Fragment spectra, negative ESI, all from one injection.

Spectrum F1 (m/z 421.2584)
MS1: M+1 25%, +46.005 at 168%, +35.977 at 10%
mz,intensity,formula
421.258,100,precursor
403.248,7,C24H35O5- loss of H2O
377.269,1,C23H37O4- loss of CO2
351.216,1,C20H31O5- loss of C4H6O
59.014,1,C2H3O2-
Result: Ion C24H37O6-, likely [M-H]- of C24H38O6; structure open. Class: Steroids and steroid derivatives. (p = 0.96). RT = 264 s CE 30.

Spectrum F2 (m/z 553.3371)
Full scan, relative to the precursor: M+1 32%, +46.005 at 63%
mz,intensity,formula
553.339,100,precursor
391.284,15,C24H39O4- loss of C6H10O5
101.024,1,C4H5O3-
124.008,1,
113.025,1,
392.292,1,
71.014,1,
80.965,1,
Result: Ion C30H49O9-, likely [M-H]- of C30H50O9; structure open. (p = 0.99). RT = 264 s CE 30.
Chance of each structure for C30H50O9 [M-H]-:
0.19 CC(CCC(=O)O)C1CCC2C3CC(OC4OC(CO)C(O)C(O)C4O)C4CC(O)CCC4(C)C3CCC12C
0.12 CC(CCC(=O)O)C1CCC2C3CCC4CC(OC5OC(CO)C(O)C(O)C5O)CCC4(C)C3CC(O)C12C
0.04 chenodeoxycholic acid-3-O-glucoside, CC(CCC(=O)O)C1CCC2C3C(O)CC4CC(OC5OC(CO)C(O)C(O)C5O)CCC4(C)C3CCC12C
0.65 not listed

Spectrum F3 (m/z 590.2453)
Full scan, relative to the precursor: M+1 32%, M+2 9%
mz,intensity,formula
590.244,100,precursor
464.283,12,C26H42NO4S- loss of CH2O5S
510.291,9,
432.310,5,C26H42NO4- loss of CH2O5S2
526.284,3,C27H44NO7S- loss of O2S
112.937,3,HO3S2-
476.300,1,C27H42NO6- loss of H2O3S2
80.965,1,HO3S-
508.273,1,C27H42NO6S- loss of H2O3S
562.168,1,
Result: Ion C27H44NO9S2-, likely [M-H]- of C27H45NO9S2; structure open. Class: Steroids and steroid derivatives. (p = 0.93). RT = 265 s CE 30.
Chance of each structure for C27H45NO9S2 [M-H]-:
0.09 CC(CCC(=O)O)C1CCC2C3C(O)CC4CC(NC(CSS(=O)(=O)O)C(=O)O)CCC4(C)C3CC(O)C12C (in silico)
0.04 CC(CCC(=O)NC(CSS(=O)(=O)O)C(=O)O)C1CCC2C3C(O)CC4CC(O)CCC4(C)C3CC(O)C12C (in silico)
0.87 not listed

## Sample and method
Source: Mus musculus
Acquired on: Thermo Orbitrap Exploris 120
Study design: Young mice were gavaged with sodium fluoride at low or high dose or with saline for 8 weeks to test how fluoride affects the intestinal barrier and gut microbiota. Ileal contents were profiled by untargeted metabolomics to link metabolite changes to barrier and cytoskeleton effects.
Material: ileal contents
Time: 8 weeks
Dose: 0 mg/kg
Treatment: saline control (gavage)
Extract: 80% methanol-water
Strain: C57BL/6J
Dataset: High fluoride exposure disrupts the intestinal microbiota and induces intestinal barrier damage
